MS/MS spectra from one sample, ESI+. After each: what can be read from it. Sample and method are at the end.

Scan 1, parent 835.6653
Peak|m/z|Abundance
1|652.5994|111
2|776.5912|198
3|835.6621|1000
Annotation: Lipid SM 42:2;O2 (C47H93N2O6P, [M+Na]+); chains and positions are not fixed. Estimated probability 0.95. Retention time: 8.0 min.
Fragment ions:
  835.6621 = C47H93N2NaO6P+ (precursor)
  776.5912 = C44H84NNaO6P+

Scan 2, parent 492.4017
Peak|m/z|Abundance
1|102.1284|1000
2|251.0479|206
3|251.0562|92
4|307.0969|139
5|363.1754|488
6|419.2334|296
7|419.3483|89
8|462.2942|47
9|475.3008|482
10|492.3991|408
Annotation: No confident match or formula. Retention time: 8.4 min.

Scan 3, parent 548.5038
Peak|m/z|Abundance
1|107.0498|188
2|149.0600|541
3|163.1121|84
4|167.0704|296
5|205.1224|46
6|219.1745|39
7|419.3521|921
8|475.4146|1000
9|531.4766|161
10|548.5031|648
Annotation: Composition C35H66NO3+; not identified further. Likely class: Fatty Acyls. Estimated probability 1.00. Retention time: 8.3 min.
Fragment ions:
  548.5031 = C35H66NO3+ (precursor)
  531.4766 = C35H63O3+
  475.4146 = C31H55O3+
  419.3521 = C27H47O3+
  205.1224 = C13H17O2+
  167.0704 = C9H11O3+
  163.1121 = C11H15O+
  149.0600 = C9H9O2+
  107.0498 = C7H7O+

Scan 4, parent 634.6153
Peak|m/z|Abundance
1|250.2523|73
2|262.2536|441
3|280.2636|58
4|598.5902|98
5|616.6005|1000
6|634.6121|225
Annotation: Likely formula C41H79NO3 ([M+H]+, ion C41H80NO3+). Estimated probability 0.99. Retention time: 8.3 min.
Fragment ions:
  634.6121 = C41H80NO3+ (precursor)
  616.6005 = C41H78NO2+
  598.5902 = C41H76NO+
  280.2636 = C18H34NO+
  262.2536 = C18H32N+
  250.2523 = C17H32N+

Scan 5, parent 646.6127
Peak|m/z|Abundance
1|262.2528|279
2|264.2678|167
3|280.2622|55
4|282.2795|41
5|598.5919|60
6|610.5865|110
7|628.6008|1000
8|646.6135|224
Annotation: Likely formula C42H79NO3 ([M+H]+, ion C42H80NO3+). Likely class: Sphingolipids. Estimated probability 0.99. Retention time: 8.1 min.
Fragment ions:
  646.6135 = C42H80NO3+ (precursor)
  628.6008 = C42H78NO2+
  598.5919 = C41H76NO+
  282.2795 = C18H36NO+
  280.2622 = C18H34NO+
  264.2678 = C18H34N+
  262.2528 = C18H32N+

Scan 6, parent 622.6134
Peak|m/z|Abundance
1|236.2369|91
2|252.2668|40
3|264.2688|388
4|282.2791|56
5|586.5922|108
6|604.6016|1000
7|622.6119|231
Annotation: Level 3: Cer 18:1;O2/22:0 | C40H79NO3 | [M+H]+. Retention time: 8.5 min.
Fragment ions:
  622.6119 = C40H80NO3+ (precursor)
  604.6016 = C40H78NO2+
  586.5922 = C40H76NO+
  282.2791 = C18H36NO+
  264.2688 = C18H34N+
  252.2668 = C17H34N+
  236.2369 = C16H30N+

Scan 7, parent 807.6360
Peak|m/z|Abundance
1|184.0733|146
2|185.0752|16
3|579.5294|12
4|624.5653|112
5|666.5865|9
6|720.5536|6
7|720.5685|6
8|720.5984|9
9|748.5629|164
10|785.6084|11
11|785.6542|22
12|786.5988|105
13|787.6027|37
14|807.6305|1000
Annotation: Lipid SM 40:2;O2 (C45H89N2O6P, [M+Na]+); chains and positions are not fixed. Estimated probability 0.91. Retention time: 7.5 min.
Fragment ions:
  807.6305 = C45H89N2NaO6P+ (precursor)
  748.5629 = C42H80NNaO6P+

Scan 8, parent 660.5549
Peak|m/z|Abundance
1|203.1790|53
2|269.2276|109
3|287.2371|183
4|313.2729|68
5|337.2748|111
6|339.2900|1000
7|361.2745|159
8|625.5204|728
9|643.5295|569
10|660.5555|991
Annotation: Fragments are those of a diacylglycerol. Mass fits DG 18:1_20:4, C41H70O5, as [M+NH4]+. Retention time: 7.6 min.
Fragment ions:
  660.5555 = C41H74NO5+ (precursor)
  643.5295 = C41H71O5+
  625.5204 = C41H69O4+
  361.2745 = C23H37O3+
  339.2900 = C21H39O3+
  337.2748 = C21H37O3+
  313.2729 = C19H37O3+
  287.2371 = C20H31O+
  269.2276 = C20H29+
  203.1790 = C15H23+

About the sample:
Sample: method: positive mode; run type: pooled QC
Project: Metabolomics Workbench ST000669 - GNPS - Characterization of Retinal Exudates in Coats Disease - lipid profile
Repository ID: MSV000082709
